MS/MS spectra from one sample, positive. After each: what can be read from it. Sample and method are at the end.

{"title": "S1", "selectedIonMz": 553.1557, "charge": "1+", "mass": [69.0343,81.0342,85.0291,91.0549,97.0292,109.1016,127.0395,137.0597,138.0916,153.0184,164.0470,167.0702,179.0343,179.0706,183.0291,194.0580,199.0239,211.1694,214.0903,229.1802,302.1052,333.0591,359.0756,361.0556,376.0797,391.1026], "height": [4,2,7,13,3,2,3,3,7,2,2,3,2,2,12,3,5,2,2,4,2,4,6,19,9,100], "label": ["C4H5O+","","C4H5O2+","C7H7+","","","","","","","","","","","C8H7O5+","","C8H7O6+","","","","","","","C17H13O9+","","C19H19O9+"]}
Likely formula C25H28O14 ([M+H]+, ion C25H29O14+). Energy setting: 27.5.

{"title": "S2", "selectedIonMz": 550.3142, "charge": "1+", "mass": [60.0817,71.0739,86.0971,98.9846,104.1075,125.0001,184.0735,550.3147], "height": [6,3,31,2,4,19,100,8], "label": ["C3H10N+","","C5H12N+","","","C2H6O4P+","C5H15NO4P+","C26H49NO9P+ (precursor)"]}
Ion formula C26H49NO9P+; adduct and structure open. Energy setting: 27.5.

{"title": "S3", "selectedIonMz": 548.3350, "charge": "1+", "mass": [55.0551,57.0345,57.0707,67.0551,69.0707,71.0863,79.0549,81.0706,83.0861,93.0704,95.0861,98.9849,105.0704,107.0859,109.0650,109.1016,119.0858,121.1014,123.0806,149.1329,167.1437,177.1643,179.1431,277.2157,333.2787,351.2886,389.3061,407.3155], "height": [5,4,3,5,7,4,3,9,4,7,8,3,3,10,5,5,4,8,12,2,2,4,16,3,16,6,2,100], "label": ["C4H7+","","","C5H7+","C5H9+","","","C6H9+","C6H11+","C7H9+","C7H11+","","","C8H11+","C7H9O+","C8H13+","","C9H13+","C8H11O+","","","","C12H19O+","","C22H37O2+","","","C25H43O4+"]}
Ion formula C27H51NO8P+; adduct and structure open. Likely class: Glycerophospholipids. Energy setting: 27.5.

{"title": "S4", "selectedIonMz": 553.1556, "charge": "1+", "mass": [55.0550,67.0550,69.0342,70.0658,81.0706,85.0292,95.0862,100.1127,109.1016,137.0600,161.0601,167.0707,181.0502,182.1543,183.0295,210.1495,287.0554,330.0374,333.0598,337.2377,361.0559,375.0712,376.0790,391.1026,553.1563], "height": [2,3,2,3,2,3,3,4,3,5,2,4,4,3,4,3,2,3,5,2,14,2,44,100,14], "label": ["","","","","","","","","","C8H9O2+","","","","","","","","","","","C17H13O9+","","C18H16O9+•","C19H19O9+","C25H29O14+ (precursor)"]}
Likely formula C25H28O14 ([M+H]+, ion C25H29O14+). Likely class: Flavonoids. Energy setting: 27.5.

{"title": "S5", "selectedIonMz": 552.3535, "charge": "1+", "mass": [55.0552,67.0551,69.0707,79.0550,81.0705,83.0498,83.0861,91.0548,93.0706,95.0497,95.0861,105.0704,107.0859,109.0651,117.0702,119.0860,121.0647,121.1013,125.0961,135.1168,145.1013,147.0805,163.1119,189.1124,227.1278,273.1850,291.1955,309.2068], "height": [14,13,7,16,32,7,9,10,16,8,14,8,13,6,8,10,6,8,6,13,12,6,23,6,43,24,100,7], "label": ["C4H7+","C5H7+","C5H9+","C6H7+","C6H9+","C5H7O+","C6H11+","C7H7+","C7H9+","C6H7O+","C7H11+","C8H9+","C8H11+","C7H9O+","C9H9+","C9H11+","C8H9O+","C9H13+","C8H13O+","C10H15+","C11H13+","C10H11O+","C11H15O+","C9H17O4+","C12H19O4+","C18H25O2+","C18H27O3+","C18H29O4+"]}
Likely formula C30H46O8 ([M+NH4]+, ion C30H50NO8+). Energy setting: 27.5.

{"title": "S6", "selectedIonMz": 550.3143, "charge": "1+", "mass": [60.0817,71.0736,86.0971,98.9848,104.1075,125.0002,184.0736,464.2420], "height": [6,3,30,2,3,19,100,3], "label": ["C3H10N+","","C5H12N+","","","C2H6O4P+","C5H15NO4P+",""]}
Ion formula C26H49NO9P+; adduct and structure open. Energy setting: 27.5.

{"title": "S7", "selectedIonMz": 551.2706, "charge": "1+", "mass": [61.0292,69.0343,71.0499,81.0342,81.0706,85.0291,85.0655,97.0291,99.0446,105.0704,107.0860,109.0289,109.1016,121.1013,123.0808,123.1169,127.0393,133.1014,145.0498,151.1120,167.0702,169.1225,177.0330,183.1382,191.1433,209.1539,227.1643,371.1499], "height": [5,11,20,7,5,40,9,13,74,5,11,7,7,6,10,7,11,9,10,5,7,16,9,18,5,10,100,16], "label": ["C2H5O2+","C4H5O+","C4H7O+","C5H5O+","C6H9+","C4H5O2+","C5H9O+","C5H5O2+","C5H7O2+","C8H9+","C8H11+","C6H5O2+","C8H13+","C9H13+","C8H11O+","C9H15+","C6H7O3+","C10H13+","C6H9O4+","C10H15O+","C9H11O3+","C10H17O2+","","C11H19O2+","C13H19O+","C13H21O2+","C13H23O3+",""]}
Likely formula C25H42O13 ([M+H]+, ion C25H43O13+). Energy setting: 27.5.

{"title": "S8", "selectedIonMz": 550.3227, "charge": "1+", "mass": [57.0345,69.0343,81.0706,85.0291,86.0971,87.0447,93.0706,95.0861,97.0290,105.0705,107.0860,109.1018,115.0394,119.0860,121.1015,127.0391,133.0497,133.1013,145.0499,147.1171,163.0602,184.0736,203.1797,209.1534,221.1903,295.1027,335.2228,353.2309], "height": [8,29,16,36,10,20,13,28,30,15,16,13,36,13,9,8,43,10,16,17,11,26,100,9,23,16,12,11], "label": ["C3H5O+","C4H5O+","C6H9+","C4H5O2+","","C4H7O2+","C7H9+","C7H11+","C5H5O2+","C8H9+","C8H11+","C8H13+","C5H7O3+","C9H11+","C9H13+","C6H7O3+","C5H9O4+","C10H13+","C6H9O4+","C11H15+","C6H11O5+","C9H12O4+•","C15H23+","C13H21O2+","C15H25O+","C11H19O9+","",""]}
Likely formula C26H44O11 ([M+NH4]+, ion C26H48NO11+). Likely class: Prenol lipids. Energy setting: 27.5.

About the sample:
Source given for the study: Macadamia ternifolia
Mass spectrometer: Q Exactive
Study: Reference metabolome of Macadamia ternifolia, several tissues, redundant spectra removed
